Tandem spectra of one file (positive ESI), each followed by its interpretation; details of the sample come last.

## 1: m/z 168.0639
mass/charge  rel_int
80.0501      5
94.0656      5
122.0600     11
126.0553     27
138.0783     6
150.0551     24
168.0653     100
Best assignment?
C8H10NO3+; most likely C8H9NO3 as [M+H]+. No structure assigned. (p = 0.98). It comes off at 5.1 min.
Chance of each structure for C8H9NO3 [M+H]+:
  2-acetyl-3-hydroxy-1-methylpyridin-4-one, CC(=O)c1c(O)c(=O)ccn1C 0.06
  Pyridoxal, Cc1ncc(CO)c(C=O)c1O 0.05
  not listed 0.89
Fragment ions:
  80.0501 C5H6N+
  94.0656 C6H8N+
  122.0600 C7H8NO+
  126.0553 C6H8NO2+
  150.0551 C8H8NO2+
  168.0653 C8H10NO3+ (precursor)

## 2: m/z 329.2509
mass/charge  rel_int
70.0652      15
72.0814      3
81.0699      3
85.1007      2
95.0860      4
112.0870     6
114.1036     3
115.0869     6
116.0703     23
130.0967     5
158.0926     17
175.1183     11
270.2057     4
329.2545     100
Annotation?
C16H33N4O3+; most likely C16H32N4O3 as [M+H]+. No structure assigned. (p = 0.99). It comes off at 7.5 min.
Fragment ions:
  70.0652 C4H8N+
  72.0814 C4H10N+
  81.0699 C6H9+
  85.1007 C6H13+
  95.0860 C7H11+
  112.0870 C5H10N3+
  115.0869 C5H11N2O+
  116.0703 C5H10NO2+
  130.0967 C5H12N3O+
  158.0926 C6H12N3O2+
  175.1183 C6H15N4O2+
  270.2057 C15H28NO3+
  329.2545 C16H33N4O3+ (precursor)

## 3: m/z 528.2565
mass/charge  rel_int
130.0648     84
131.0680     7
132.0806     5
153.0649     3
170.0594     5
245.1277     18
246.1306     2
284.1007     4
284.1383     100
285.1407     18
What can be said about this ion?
The ion is C30H34N5O4+. Likely class: Carboxylic acids and derivatives. (p = 0.96). It comes off at 4.6 min.
Fragment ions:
  130.0648 C9H8N+
  132.0806 C9H10N+
  170.0594 C11H8NO+
  245.1277 C14H17N2O2+
  284.1383 C16H18N3O2+

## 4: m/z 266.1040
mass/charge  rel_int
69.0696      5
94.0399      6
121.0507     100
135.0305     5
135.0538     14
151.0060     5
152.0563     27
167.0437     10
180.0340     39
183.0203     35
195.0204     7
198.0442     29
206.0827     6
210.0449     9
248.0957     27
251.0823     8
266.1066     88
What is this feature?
C11H16N5OS+; most likely C11H15N5OS as [M+H]+. No structure assigned. (p = 0.97). It comes off at 5.6 min.
Chance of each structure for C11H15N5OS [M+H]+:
  CC(C)=CCNc1nc(S(C)=O)nc2nc[nH]c12 (in silico) 0.21
  not listed 0.79
Fragment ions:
  69.0696 C5H9+
  94.0399 C4H4N3+
  121.0507 C5H5N4+
  135.0305 C5H3N4O+
  151.0060 C5H3N4S+
  152.0563 C5H6N5O+
  180.0340 C6H6N5S+
  198.0442 C6H8N5OS+
  210.0449 C7H8N5OS+
  248.0957 C11H14N5S+
  266.1066 C11H16N5OS+ (precursor)

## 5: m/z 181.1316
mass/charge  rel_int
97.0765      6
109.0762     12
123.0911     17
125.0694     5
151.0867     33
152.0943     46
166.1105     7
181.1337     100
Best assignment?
C10H17N2O+; most likely C10H16N2O as [M+H]+. No structure assigned. (p = 0.97). It comes off at 5.8 min.
Chance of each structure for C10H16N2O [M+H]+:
  5-sec-Butyl-3-methoxy-2-methylpyrazine, CCC(C)c1cnc(C)c(OC)n1 0.10
  CCc1ncc(C(C)CC)[nH]c1=O (in silico) 0.03
  not listed 0.87
Fragment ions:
  97.0765 C5H9N2+
  109.0762 C6H9N2+
  123.0911 C7H11N2+
  125.0694 C6H9N2O+
  151.0867 C8H11N2O+
  181.1337 C10H17N2O+ (precursor)

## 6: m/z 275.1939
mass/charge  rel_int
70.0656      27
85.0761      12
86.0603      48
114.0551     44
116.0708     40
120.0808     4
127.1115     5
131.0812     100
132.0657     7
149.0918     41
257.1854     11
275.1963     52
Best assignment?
C13H27N2O4+; most likely C13H26N2O4 as [M+H]+. No structure assigned. (p = 0.99). It comes off at 5.8 min.
Chance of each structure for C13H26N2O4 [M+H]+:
  CCCCCCCC(=O)N(O)CCCC(N)C(=O)O (in silico) 0.13
  not listed 0.87
Fragment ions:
  70.0656 C4H8N+
  85.0761 C4H9N2+
  86.0603 C4H8NO+
  114.0551 C5H8NO2+
  116.0708 C5H10NO2+
  127.1115 C8H15O+
  131.0812 C5H11N2O2+
  132.0657 C5H10NO3+
  149.0918 C5H13N2O3+
  257.1854 C13H25N2O3+
  275.1963 C13H27N2O4+ (precursor)

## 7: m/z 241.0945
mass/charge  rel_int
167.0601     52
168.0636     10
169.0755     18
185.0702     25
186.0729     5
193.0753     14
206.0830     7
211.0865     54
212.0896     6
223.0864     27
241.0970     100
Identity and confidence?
C14H13N2O2+; most likely C14H12N2O2 as [M+H]+. No structure assigned. (p = 0.99). It comes off at 6.6 min.
Chance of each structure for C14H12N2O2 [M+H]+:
  3-hydroxy-1-(9H-pyrido[3,4-b]indol-1-yl)propan-1-one, O=C(CCO)c1nccc2c1[nH]c1ccccc12 (in silico) 0.19
  not listed 0.81
Fragment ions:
  167.0601 C11H7N2+
  169.0755 C11H9N2+
  185.0702 C11H9N2O+
  193.0753 C13H9N2+
  211.0865 C13H11N2O+
  223.0864 C14H11N2O+
  241.0970 C14H13N2O2+ (precursor)

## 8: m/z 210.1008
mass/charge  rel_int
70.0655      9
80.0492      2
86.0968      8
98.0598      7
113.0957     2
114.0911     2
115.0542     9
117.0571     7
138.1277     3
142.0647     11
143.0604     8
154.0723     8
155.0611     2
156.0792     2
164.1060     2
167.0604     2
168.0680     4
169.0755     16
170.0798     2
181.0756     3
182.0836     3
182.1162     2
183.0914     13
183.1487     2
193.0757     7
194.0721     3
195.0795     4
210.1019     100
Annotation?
The ion is C13H12N3+. (p = 0.92). It comes off at 7.4 min.
Fragment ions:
  80.0492 C5H6N+
  115.0542 C9H7+
  142.0647 C10H8N+
  143.0604 C9H7N2+
  155.0611 C10H7N2+
  167.0604 C11H7N2+
  169.0755 C11H9N2+
  181.0756 C12H9N2+
  183.0914 C12H11N2+
  193.0757 C13H9N2+
  194.0721 C12H8N3+
  210.1019 C13H12N3+ (precursor)

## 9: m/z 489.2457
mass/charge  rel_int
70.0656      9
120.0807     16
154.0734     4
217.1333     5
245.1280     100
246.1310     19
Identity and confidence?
The ion is C28H33N4O4+. (p = 1.00). It comes off at 4.6 min.
Fragment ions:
  70.0656 C4H8N+
  120.0807 C8H10N+
  217.1333 C13H17N2O+
  245.1280 C14H17N2O2+

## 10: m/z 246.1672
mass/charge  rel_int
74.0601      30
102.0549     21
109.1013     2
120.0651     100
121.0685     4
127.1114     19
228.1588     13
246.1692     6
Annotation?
The ion is C12H24NO4+. (p = 0.92). It comes off at 6.4 min.
Fragment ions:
  74.0601 C3H8NO+
  102.0549 C4H8NO2+
  120.0651 C4H10NO3+
  127.1114 C8H15O+
  228.1588 C12H22NO3+
  246.1692 C12H24NO4+ (precursor)

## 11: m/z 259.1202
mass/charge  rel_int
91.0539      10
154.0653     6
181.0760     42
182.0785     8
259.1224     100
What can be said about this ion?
C18H15N2+; most likely C18H14N2 as [M+H]+. No structure assigned. (p = 1.00). It comes off at 6.5 min.
Chance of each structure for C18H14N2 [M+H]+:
  1-benzyl-9H-pyrido[3,4-b]indole, c1ccc(Cc2nccc3c2[nH]c2ccccc23)cc1 0.16
  Marinoquinoline C, c1ccc(Cc2nc3ccccc3c3cc[nH]c23)cc1 0.07
  not listed 0.77
Fragment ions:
  91.0539 C7H7+
  154.0653 C11H8N+
  181.0760 C12H9N2+
  259.1224 C18H15N2+ (precursor)

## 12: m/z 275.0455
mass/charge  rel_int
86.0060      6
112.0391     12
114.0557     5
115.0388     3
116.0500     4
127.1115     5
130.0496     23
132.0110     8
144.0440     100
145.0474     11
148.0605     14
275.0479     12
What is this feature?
C13H11N2O3S+; most likely C13H10N2O3S as [M+H]+. No structure assigned. (p = 0.94). It comes off at 6.9 min.
Chance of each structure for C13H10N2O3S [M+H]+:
  Indolokine A4, O=C(C1=NC(C(=O)O)CS1)c1c[nH]c2ccccc12 0.49
  not listed 0.51
Fragment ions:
  86.0060 C3H4NS+
  112.0391 C5H6NO2+
  132.0110 C4H6NO2S+
  144.0440 C9H6NO+
  275.0479 C13H11N2O3S+ (precursor)

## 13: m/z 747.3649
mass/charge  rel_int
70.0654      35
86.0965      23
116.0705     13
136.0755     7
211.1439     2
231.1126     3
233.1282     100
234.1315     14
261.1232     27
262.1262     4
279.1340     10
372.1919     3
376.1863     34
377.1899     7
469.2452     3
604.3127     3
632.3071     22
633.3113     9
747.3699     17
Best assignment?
C39H51N6O9+; most likely C39H50N6O9 as [M+H]+. No structure assigned. (p = 0.99). It comes off at 7.0 min.
Chance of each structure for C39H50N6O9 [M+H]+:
  CC(C)CC(NC(=O)C(Cc1ccccc1)NC(=O)C1CCC(=O)N1)C(=O)N1CCCC1C(=O)NC(Cc1ccc(O)cc1)C(=O)N1CCCC1C(=O)O (in silico) 0.16
  not listed 0.84
Fragment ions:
  70.0654 C4H8N+
  86.0965 C5H12N+
  116.0705 C5H10NO2+
  136.0755 C8H10NO+
  233.1282 C13H17N2O2+
  261.1232 C14H17N2O3+
  376.1863 C19H26N3O5+
  632.3071 C34H42N5O7+
  747.3699 C39H51N6O9+ (precursor)

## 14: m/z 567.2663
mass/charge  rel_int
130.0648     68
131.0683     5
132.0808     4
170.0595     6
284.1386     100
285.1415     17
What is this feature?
The ion is C32H35N6O4+. (p = 1.00). It comes off at 5.0 min.
Fragment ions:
  130.0648 C9H8N+
  170.0595 C11H8NO+
  284.1386 C16H18N3O2+

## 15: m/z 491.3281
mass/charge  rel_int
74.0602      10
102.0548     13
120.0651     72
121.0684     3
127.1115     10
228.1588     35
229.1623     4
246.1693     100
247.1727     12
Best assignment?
The ion is C24H47N2O8+. (p = 0.98). It comes off at 6.4 min.
Fragment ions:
  74.0602 C3H8NO+
  102.0548 C4H8NO2+
  120.0651 C4H10NO3+
  127.1115 C8H15O+
  228.1588 C12H22NO3+
  246.1693 C12H24NO4+

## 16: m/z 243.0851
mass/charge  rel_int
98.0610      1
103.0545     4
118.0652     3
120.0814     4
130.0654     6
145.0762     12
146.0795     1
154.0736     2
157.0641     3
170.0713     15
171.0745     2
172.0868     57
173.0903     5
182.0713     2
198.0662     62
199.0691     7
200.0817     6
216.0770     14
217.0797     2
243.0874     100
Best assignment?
Best structure, with high confidence: lumichrome, Cc1cc2nc3[nH]c(=O)[nH]c(=O)c3nc2cc1C (C12H10N4O2, [M+H]+). (p = 0.93). It comes off at 5.3 min.
Chance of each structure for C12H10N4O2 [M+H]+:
  lumichrome, Cc1cc2nc3[nH]c(=O)[nH]c(=O)c3nc2cc1C 0.93
  not listed 0.07
Fragment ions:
  103.0545 C8H7+
  118.0652 C8H8N+
  130.0654 C9H8N+
  145.0762 C9H9N2+
  170.0713 C10H8N3+
  172.0868 C10H10N3+
  198.0662 C11H8N3O+
  200.0817 C11H10N3O+
  216.0770 C11H10N3O2+
  243.0874 C12H11N4O2+ (precursor)

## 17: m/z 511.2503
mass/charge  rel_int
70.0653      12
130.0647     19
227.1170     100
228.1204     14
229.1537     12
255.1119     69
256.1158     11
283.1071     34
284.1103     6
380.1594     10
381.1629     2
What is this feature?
C27H35N4O6+; most likely C27H34N4O6 as [M+H]+. No structure assigned. (p = 0.97). It comes off at 7.2 min.
Fragment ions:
  70.0653 C4H8N+
  130.0647 C9H8N+
  227.1170 C14H15N2O+
  229.1537 C11H21N2O3+
  255.1119 C15H15N2O2+
  283.1071 C16H15N2O3+
  380.1594 C21H22N3O4+

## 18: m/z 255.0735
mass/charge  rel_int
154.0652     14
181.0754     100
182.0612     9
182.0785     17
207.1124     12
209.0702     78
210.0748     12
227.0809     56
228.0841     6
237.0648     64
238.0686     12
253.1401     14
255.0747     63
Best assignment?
C14H11N2O3+; most likely C14H10N2O3 as [M+H]+. No structure assigned. (p = 0.96). It comes off at 7.6 min.
Chance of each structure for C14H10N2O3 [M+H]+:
  9H-Pyrido(3,4-b)indole-3-carboxylic acid, 1-acetyl-, CC(=O)c1nc(C(=O)O)cc2c1[nH]c1ccccc12 0.15
  O=C(O)c1cc2c([nH]c3ccccc32)c(C=CO)n1 (in silico) 0.10
  not listed 0.75
Fragment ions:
  154.0652 C11H8N+
  181.0754 C12H9N2+
  182.0612 C12H8NO+
  209.0702 C13H9N2O+
  227.0809 C13H11N2O2+
  237.0648 C14H9N2O2+
  255.0747 C14H11N2O3+ (precursor)

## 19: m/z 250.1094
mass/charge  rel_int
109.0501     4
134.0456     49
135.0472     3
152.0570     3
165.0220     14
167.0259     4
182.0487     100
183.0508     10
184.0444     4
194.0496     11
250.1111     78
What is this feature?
C11H16N5S+; most likely C11H15N5S as [M+H]+. No structure assigned. (p = 0.98). It comes off at 7.2 min.
Chance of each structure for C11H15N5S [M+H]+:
  N-(3-methylbut-2-enyl)-2-methylsulfanyl-7H-purin-6-amine, CSc1nc(NCC=C(C)C)c2[nH]cnc2n1 0.34
  not listed 0.66
Fragment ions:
  134.0456 C5H4N5+
  165.0220 C6H5N4S+
  182.0487 C6H8N5S+
  194.0496 C7H8N5S+
  250.1111 C11H16N5S+ (precursor)

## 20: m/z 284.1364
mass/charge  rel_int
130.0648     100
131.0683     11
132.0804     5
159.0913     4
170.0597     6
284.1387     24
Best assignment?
[M+H]+ of C16H17N3O2: cyclo(L-Trp-L-Pro), O=C1NC(Cc2c[nH]c3ccccc23)C(=O)N2CCCC12, or an isomer much like it. Likely class: Carboxylic acids and derivatives. (p = 0.99). It comes off at 4.9 min.
Chance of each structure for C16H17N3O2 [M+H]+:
  cyclo(L-Trp-L-Pro), O=C1NC(Cc2c[nH]c3ccccc23)C(=O)N2CCCC12 0.99
  not listed 0.01
Fragment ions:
  130.0648 C9H8N+
  132.0804 C9H10N+
  170.0597 C11H8NO+
  284.1387 C16H18N3O2+ (precursor)

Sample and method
Sample origin: Burkholderia
MS platform: impact
Extract: ethyl acetate
Medium: LB
Time: 48 h
Data set: Burkholderia trimethoprim LB
